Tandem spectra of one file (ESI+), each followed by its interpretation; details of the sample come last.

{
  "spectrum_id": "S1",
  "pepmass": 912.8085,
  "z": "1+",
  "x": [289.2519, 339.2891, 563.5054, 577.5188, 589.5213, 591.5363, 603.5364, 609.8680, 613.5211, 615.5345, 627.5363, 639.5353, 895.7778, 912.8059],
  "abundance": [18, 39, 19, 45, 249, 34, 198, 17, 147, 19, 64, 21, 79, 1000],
  "annotation": ["C20H33O+", "C21H39O3+", "C36H67O4+", "C37H69O4+", "C38H69O4+", "C38H71O4+", "C39H71O4+", "", "C40H69O4+", "C40H71O4+", "C41H71O4+", "C42H71O4+", "C58H103O6+", "precursor"]
}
Lipid: TG 55:5 (C58H102O6, [M+NH4]+). Sum composition; the individual chains are not resolved. RT = 628 s

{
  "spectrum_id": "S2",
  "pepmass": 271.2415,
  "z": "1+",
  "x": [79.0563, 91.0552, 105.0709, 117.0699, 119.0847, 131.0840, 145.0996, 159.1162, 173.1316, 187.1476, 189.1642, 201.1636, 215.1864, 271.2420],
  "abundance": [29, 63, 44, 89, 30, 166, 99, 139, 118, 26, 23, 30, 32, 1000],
  "annotation": ["", "C7H7+", "C8H9+", "C9H9+", "C9H11+", "C10H11+", "C11H13+", "C12H15+", "C13H17+", "C14H19+", "C14H21+", "C15H21+", "", "precursor"]
}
Composition C20H31+; not identified further. Confidence 1.00. RT = 633 s

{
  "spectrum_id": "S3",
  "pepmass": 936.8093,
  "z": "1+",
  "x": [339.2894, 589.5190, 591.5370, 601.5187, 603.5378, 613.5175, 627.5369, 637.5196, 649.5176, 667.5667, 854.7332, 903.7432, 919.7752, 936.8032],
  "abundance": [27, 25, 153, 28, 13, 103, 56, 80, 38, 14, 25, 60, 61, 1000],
  "annotation": ["C21H39O3+", "C38H69O4+", "C38H71O4+", "C39H69O4+", "C39H71O4+", "C40H69O4+", "C41H71O4+", "C42H69O4+", "C43H69O4+", "C44H75O4+", "C58H96NO3+", "", "C60H103O6+", "precursor"]
}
[M+NH4]+ of TG 57:7, C60H102O6 (rule-based lipid annotation). Only the total of carbons and double bonds is known. RT = 622 s

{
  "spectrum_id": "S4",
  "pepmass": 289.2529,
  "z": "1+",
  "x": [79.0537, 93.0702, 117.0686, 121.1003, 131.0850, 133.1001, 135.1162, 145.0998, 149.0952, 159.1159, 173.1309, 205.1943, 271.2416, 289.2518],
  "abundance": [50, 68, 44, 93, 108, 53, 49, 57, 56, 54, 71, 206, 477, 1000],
  "annotation": ["C6H7+", "C7H9+", "C9H9+", "C9H13+", "C10H11+", "C10H13+", "C10H15+", "C11H13+", "C10H13O+", "C12H15+", "C13H17+", "C15H25+", "C20H31+", "precursor"]
}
Composition C20H33O+; not identified further. Likely class: Fatty Acyls. Confidence 1.00. RT = 620 s

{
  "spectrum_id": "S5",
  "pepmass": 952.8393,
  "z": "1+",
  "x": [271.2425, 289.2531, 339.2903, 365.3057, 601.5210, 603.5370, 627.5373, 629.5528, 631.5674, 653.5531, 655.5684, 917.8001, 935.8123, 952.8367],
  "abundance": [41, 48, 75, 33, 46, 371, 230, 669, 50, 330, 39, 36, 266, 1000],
  "annotation": ["C20H31+", "C20H33O+", "C21H39O3+", "C23H41O3+", "C39H69O4+", "C39H71O4+", "C41H71O4+", "C41H73O4+", "C41H75O4+", "C43H73O4+", "C43H75O4+", "C61H105O5+", "C61H107O6+", "precursor"]
}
triacylglycerol; TG 58:6; C61H106O6; [M+NH4]+. Sum composition; the individual chains are not resolved. RT = 638 s

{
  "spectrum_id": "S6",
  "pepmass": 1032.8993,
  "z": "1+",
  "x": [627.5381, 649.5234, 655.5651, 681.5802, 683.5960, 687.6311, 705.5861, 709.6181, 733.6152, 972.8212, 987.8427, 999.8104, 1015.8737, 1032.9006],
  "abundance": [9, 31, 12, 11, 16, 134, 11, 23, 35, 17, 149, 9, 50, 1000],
  "annotation": ["C41H71O4+", "", "C43H75O4+", "C45H77O4+", "C45H79O4+", "C45H83O4+", "", "", "C49H81O4+", "", "C65H111O6+", "", "C67H115O6+", "precursor"]
}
Composition C67H118NO6+; not identified further. Likely class: Glycerolipids. Confidence 0.96. RT = 658 s

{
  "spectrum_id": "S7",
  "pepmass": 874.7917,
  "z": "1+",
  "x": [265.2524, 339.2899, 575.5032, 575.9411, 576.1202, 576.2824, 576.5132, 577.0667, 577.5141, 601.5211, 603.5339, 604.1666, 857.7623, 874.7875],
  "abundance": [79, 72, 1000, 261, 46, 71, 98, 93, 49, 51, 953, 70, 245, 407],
  "annotation": ["C18H33O+", "C21H39O3+", "C37H67O4+", "", "", "", "C33H70NO6+", "", "C37H69O4+", "C39H69O4+", "C39H71O4+", "", "C55H101O6+", "precursor"]
}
[M+NH4]+ of TG 52:3, C55H100O6 (rule-based lipid annotation). Sum composition; the individual chains are not resolved. RT = 622 s

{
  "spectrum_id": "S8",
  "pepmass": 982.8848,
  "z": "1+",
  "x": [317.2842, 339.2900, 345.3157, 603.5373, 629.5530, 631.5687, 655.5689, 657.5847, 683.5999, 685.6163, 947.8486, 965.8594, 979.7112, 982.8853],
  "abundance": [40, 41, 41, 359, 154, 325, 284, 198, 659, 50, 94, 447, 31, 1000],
  "annotation": ["C22H37O+", "C21H39O3+", "C24H41O+", "C39H71O4+", "C41H73O4+", "C41H75O4+", "C43H75O4+", "C43H77O4+", "C45H79O4+", "C45H81O4+", "C63H111O5+", "C63H113O6+", "", "precursor"]
}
Level 3: TG 60:5 | C63H112O6 | [M+NH4]+. RT = 655 s

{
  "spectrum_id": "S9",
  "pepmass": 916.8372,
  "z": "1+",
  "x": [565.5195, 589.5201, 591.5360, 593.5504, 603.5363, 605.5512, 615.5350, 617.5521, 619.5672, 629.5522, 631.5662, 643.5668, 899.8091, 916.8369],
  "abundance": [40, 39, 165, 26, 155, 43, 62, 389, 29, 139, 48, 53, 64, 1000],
  "annotation": ["C36H69O4+", "C38H69O4+", "C38H71O4+", "C38H73O4+", "C39H71O4+", "C39H73O4+", "C40H71O4+", "C40H73O4+", "C40H75O4+", "C41H73O4+", "C41H75O4+", "C42H75O4+", "C58H107O6+", "precursor"]
}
triacylglycerol; TG 55:3; C58H106O6; [M+NH4]+. Sum composition; the individual chains are not resolved. RT = 647 s

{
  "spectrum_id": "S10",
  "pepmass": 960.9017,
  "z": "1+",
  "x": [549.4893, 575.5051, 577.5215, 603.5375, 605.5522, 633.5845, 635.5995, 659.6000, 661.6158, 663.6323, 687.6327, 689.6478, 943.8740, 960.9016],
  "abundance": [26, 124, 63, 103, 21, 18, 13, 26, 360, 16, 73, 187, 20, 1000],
  "annotation": ["C35H65O4+", "C37H67O4+", "C37H69O4+", "C39H71O4+", "C39H73O4+", "C41H77O4+", "", "C43H79O4+", "C43H81O4+", "C43H83O4+", "", "C45H85O4+", "C61H115O6+", "precursor"]
}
Composition C61H118NO6+; not identified further. Likely class: Glycerolipids. Confidence 1.00. RT = 678 s

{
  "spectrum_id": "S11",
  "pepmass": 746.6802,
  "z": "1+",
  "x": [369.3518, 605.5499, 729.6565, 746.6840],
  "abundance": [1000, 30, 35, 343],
  "annotation": ["C27H45+", "", "", "precursor"]
}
Fragments are those of a cholesteryl ester. Mass fits CE 24:4, C51H84O2, as [M+NH4]+. Double-bond position and branching are not determined. RT = 667 s

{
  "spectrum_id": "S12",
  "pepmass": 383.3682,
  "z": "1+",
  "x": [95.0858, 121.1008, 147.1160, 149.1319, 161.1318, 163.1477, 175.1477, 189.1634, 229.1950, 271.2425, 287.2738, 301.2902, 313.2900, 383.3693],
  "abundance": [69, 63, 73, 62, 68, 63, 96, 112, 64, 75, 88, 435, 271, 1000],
  "annotation": ["C7H11+", "C9H13+", "C11H15+", "C11H17+", "C12H17+", "C12H19+", "C13H19+", "C14H21+", "C17H25+", "C20H31+", "C21H35+", "C22H37+", "C23H37+", "precursor"]
}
Composition C28H47+; not identified further. Likely class: Steroids and steroid derivatives. Confidence 0.95. RT = 663 s

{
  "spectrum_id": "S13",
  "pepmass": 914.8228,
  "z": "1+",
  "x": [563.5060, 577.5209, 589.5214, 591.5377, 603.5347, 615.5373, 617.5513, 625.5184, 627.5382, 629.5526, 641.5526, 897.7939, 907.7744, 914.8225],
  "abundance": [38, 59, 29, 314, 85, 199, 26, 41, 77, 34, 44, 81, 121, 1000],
  "annotation": ["C36H67O4+", "C37H69O4+", "C38H69O4+", "C38H71O4+", "C39H71O4+", "C40H71O4+", "C40H73O4+", "", "C41H71O4+", "C41H73O4+", "C42H73O4+", "C58H105O6+", "", "precursor"]
}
[M+NH4]+ of TG 55:4, C58H104O6 (rule-based lipid annotation). Only the total of carbons and double bonds is known. RT = 637 s

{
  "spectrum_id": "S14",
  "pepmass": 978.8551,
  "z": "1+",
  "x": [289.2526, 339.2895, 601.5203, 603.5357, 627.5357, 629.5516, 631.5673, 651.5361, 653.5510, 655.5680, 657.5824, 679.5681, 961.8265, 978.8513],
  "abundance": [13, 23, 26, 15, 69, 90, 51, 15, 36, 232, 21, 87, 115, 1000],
  "annotation": ["C20H33O+", "C21H39O3+", "C39H69O4+", "C39H71O4+", "C41H71O4+", "C41H73O4+", "C41H75O4+", "C43H71O4+", "C43H73O4+", "C43H75O4+", "C43H77O4+", "C45H75O4+", "C63H109O6+", "precursor"]
}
[M+NH4]+ of TG 60:7, C63H108O6 (rule-based lipid annotation). Sum composition; the individual chains are not resolved. RT = 643 s

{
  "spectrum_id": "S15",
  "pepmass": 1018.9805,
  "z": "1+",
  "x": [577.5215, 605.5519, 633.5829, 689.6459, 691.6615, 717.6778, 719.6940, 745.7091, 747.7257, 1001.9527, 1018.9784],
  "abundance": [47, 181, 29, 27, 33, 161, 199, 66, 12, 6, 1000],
  "annotation": ["C37H69O4+", "C39H73O4+", "C41H77O4+", "C45H85O4+", "C45H87O4+", "C47H89O4+", "C47H91O4+", "C49H93O4+", "C49H95O4+", "", "precursor"]
}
Lipid: TG 62:1 (C65H124O6, [M+NH4]+). Only the total of carbons and double bonds is known. RT = 730 s

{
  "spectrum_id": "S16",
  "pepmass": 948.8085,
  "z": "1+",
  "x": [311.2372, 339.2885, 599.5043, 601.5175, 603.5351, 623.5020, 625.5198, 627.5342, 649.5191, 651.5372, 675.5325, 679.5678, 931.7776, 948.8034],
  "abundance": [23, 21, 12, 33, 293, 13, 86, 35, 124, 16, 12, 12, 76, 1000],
  "annotation": ["C22H31O+", "C21H39O3+", "", "C39H69O4+", "C39H71O4+", "C41H67O4+", "C41H69O4+", "C41H71O4+", "C43H69O4+", "C43H71O4+", "C45H71O4+", "C45H75O4+", "C61H103O6+", "precursor"]
}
triacylglycerol; TG 58:8; C61H102O6; [M+NH4]+. RT = 622 s

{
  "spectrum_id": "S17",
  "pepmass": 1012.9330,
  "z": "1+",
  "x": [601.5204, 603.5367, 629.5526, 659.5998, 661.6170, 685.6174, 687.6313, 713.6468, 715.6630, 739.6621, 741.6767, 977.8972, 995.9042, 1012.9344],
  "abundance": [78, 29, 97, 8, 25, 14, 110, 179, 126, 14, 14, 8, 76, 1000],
  "annotation": ["C39H69O4+", "C39H71O4+", "C41H73O4+", "C43H79O4+", "C43H81O4+", "", "C45H83O4+", "C47H85O4+", "C47H87O4+", "C49H87O4+", "C49H89O4+", "", "C65H119O6+", "precursor"]
}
Level 3: TG 62:4 | C65H118O6 | [M+NH4]+. Only the total of carbons and double bonds is known. RT = 680 s

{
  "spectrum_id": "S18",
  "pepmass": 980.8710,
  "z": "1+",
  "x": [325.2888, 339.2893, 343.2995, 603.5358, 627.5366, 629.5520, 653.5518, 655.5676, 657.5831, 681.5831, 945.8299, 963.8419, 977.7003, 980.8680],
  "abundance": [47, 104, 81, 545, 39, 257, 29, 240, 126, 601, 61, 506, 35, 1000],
  "annotation": ["C24H37+", "C21H39O3+", "C24H39O+", "C39H71O4+", "C41H71O4+", "C41H73O4+", "C43H73O4+", "C43H75O4+", "C43H77O4+", "C45H77O4+", "C63H109O5+", "C63H111O6+", "", "precursor"]
}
[M+NH4]+ of TG 60:6, C63H110O6 (rule-based lipid annotation). RT = 647 s

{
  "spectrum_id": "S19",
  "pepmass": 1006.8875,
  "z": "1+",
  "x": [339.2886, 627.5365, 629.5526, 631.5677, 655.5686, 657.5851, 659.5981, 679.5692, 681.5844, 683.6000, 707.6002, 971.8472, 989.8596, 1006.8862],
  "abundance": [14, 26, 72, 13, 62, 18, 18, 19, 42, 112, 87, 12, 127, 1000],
  "annotation": ["C21H39O3+", "C41H71O4+", "C41H73O4+", "C41H75O4+", "C43H75O4+", "C43H77O4+", "C43H79O4+", "C45H75O4+", "C45H77O4+", "C45H79O4+", "C47H79O4+", "C65H111O5+", "C65H113O6+", "precursor"]
}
Level 3: TG 62:7 | C65H112O6 | [M+NH4]+. RT = 652 s

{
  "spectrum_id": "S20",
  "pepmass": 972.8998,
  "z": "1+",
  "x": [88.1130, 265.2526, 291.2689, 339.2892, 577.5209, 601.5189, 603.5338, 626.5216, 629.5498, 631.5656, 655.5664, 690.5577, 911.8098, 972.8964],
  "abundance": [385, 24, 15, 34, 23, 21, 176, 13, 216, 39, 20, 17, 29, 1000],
  "annotation": ["", "C18H33O+", "", "C21H39O3+", "C37H69O4+", "C39H69O4+", "C39H71O4+", "", "C41H73O4+", "C41H75O4+", "", "C42H76NO6+", "", "precursor"]
}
Composition C62H118NO6+; not identified further. Likely class: Glycerolipids. Confidence 0.91. RT = 640 s

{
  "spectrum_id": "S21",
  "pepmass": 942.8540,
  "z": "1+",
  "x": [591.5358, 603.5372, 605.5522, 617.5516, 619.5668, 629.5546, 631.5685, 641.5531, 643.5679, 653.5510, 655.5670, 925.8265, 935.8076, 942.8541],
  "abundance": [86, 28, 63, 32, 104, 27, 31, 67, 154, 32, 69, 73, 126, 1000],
  "annotation": ["C38H71O4+", "C39H71O4+", "C39H73O4+", "C40H73O4+", "C40H75O4+", "", "C41H75O4+", "C42H73O4+", "C42H75O4+", "", "C43H75O4+", "C60H109O6+", "", "precursor"]
}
Composition C60H112NO6+; not identified further. Likely class: Glycerolipids. Confidence 0.98. RT = 650 s

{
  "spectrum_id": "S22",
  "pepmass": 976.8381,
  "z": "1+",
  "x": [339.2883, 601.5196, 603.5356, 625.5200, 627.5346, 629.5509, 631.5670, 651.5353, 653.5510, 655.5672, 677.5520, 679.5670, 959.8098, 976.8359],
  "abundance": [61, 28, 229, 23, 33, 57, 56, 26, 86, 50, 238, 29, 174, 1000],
  "annotation": ["C21H39O3+", "C39H69O4+", "C39H71O4+", "C41H69O4+", "C41H71O4+", "C41H73O4+", "C41H75O4+", "C43H71O4+", "C43H73O4+", "C43H75O4+", "C45H73O4+", "C45H75O4+", "C63H107O6+", "precursor"]
}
triacylglycerol; TG 60:8; C63H106O6; [M+NH4]+. RT = 629 s

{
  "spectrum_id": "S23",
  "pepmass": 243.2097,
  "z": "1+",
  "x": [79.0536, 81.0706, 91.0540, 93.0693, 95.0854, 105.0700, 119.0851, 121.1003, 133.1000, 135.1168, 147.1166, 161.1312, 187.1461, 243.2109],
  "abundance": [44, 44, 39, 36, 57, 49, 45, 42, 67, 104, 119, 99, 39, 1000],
  "annotation": ["C6H7+", "C6H9+", "C7H7+", "C7H9+", "C7H11+", "C8H9+", "C9H11+", "C9H13+", "C10H13+", "C10H15+", "C11H15+", "C12H17+", "C14H19+", "precursor"]
}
Composition C18H27+; not identified further. Confidence 1.00. RT = 658 s

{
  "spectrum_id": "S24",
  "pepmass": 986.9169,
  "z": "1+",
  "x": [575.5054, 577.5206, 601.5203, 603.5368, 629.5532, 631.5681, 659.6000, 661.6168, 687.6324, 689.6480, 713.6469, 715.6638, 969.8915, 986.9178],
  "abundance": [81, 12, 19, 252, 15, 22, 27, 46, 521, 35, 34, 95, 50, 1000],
  "annotation": ["C37H67O4+", "", "", "C39H71O4+", "", "C41H75O4+", "C43H79O4+", "C43H81O4+", "", "C45H85O4+", "C47H85O4+", "", "", "precursor"]
}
Composition C63H120NO6+; not identified further. Likely class: Glycerolipids. Confidence 0.99. RT = 678 s

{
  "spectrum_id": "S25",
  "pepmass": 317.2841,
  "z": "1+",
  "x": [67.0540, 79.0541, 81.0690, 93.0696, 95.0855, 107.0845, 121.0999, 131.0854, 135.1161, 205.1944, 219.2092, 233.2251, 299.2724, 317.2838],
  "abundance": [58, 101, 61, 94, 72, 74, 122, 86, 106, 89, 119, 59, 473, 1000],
  "annotation": ["C5H7+", "C6H7+", "C6H9+", "C7H9+", "C7H11+", "C8H11+", "C9H13+", "C10H11+", "C10H15+", "C15H25+", "C16H27+", "C17H29+", "C22H35+", "precursor"]
}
Composition C22H37O+; not identified further. Likely class: Fatty Acyls. Confidence 1.00. RT = 646 s

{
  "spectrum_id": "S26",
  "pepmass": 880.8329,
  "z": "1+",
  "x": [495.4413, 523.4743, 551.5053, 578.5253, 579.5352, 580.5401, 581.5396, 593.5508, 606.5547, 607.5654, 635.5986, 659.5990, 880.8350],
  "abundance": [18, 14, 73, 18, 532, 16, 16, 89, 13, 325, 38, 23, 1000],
  "annotation": ["", "", "C35H67O4+", "", "C37H71O4+", "", "", "C38H73O4+", "", "C39H75O4+", "C41H79O4+", "", "precursor"]
}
triacylglycerol; TG 52:0; C55H106O6; [M+NH4]+. Sum composition; the individual chains are not resolved. RT = 662 s

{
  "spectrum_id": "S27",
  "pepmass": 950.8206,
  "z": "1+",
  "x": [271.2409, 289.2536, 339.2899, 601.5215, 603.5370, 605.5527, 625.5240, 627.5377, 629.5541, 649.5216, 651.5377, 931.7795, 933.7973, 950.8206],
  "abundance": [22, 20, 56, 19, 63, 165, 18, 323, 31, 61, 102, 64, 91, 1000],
  "annotation": ["C20H31+", "C20H33O+", "C21H39O3+", "C39H69O4+", "C39H71O4+", "C39H73O4+", "", "C41H71O4+", "", "C43H69O4+", "C43H71O4+", "", "", "precursor"]
}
[M+NH4]+ of TG 58:7, C61H104O6 (rule-based lipid annotation). RT = 632 s

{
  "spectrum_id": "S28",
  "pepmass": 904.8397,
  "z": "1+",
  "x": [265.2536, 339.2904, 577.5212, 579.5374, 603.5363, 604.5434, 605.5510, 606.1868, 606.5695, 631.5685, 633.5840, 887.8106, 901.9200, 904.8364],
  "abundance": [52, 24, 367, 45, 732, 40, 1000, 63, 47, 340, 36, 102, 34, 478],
  "annotation": ["C18H33O+", "", "C37H69O4+", "C37H71O4+", "C39H71O4+", "", "C39H73O4+", "", "", "C41H75O4+", "", "C57H107O6+", "", "precursor"]
}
[M+NH4]+ of TG 54:2, C57H106O6 (rule-based lipid annotation). Sum composition; the individual chains are not resolved. RT = 649 s

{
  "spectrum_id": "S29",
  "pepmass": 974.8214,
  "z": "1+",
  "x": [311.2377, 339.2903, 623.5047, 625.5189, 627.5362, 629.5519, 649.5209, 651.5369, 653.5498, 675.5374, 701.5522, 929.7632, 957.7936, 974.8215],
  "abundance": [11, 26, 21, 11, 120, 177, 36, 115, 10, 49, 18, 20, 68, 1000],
  "annotation": ["C22H31O+", "C21H39O3+", "C41H67O4+", "C41H69O4+", "C41H71O4+", "C41H73O4+", "C43H69O4+", "C43H71O4+", "C43H73O4+", "C45H71O4+", "C47H73O4+", "C61H101O6+", "C63H105O6+", "precursor"]
}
Lipid: TG 60:9 (C63H104O6, [M+NH4]+). RT = 625 s

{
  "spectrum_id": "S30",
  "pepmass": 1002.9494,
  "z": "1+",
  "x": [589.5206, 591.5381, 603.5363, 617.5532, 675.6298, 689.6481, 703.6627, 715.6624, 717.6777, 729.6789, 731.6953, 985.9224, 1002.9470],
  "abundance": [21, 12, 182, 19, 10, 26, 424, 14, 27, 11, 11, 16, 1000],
  "annotation": ["C38H69O4+", "", "C39H71O4+", "C40H73O4+", "", "C45H85O4+", "C46H87O4+", "", "C47H89O4+", "", "", "", "precursor"]
}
Lipid: TG 61:2 (C64H120O6, [M+NH4]+). Only the total of carbons and double bonds is known. RT = 700 s

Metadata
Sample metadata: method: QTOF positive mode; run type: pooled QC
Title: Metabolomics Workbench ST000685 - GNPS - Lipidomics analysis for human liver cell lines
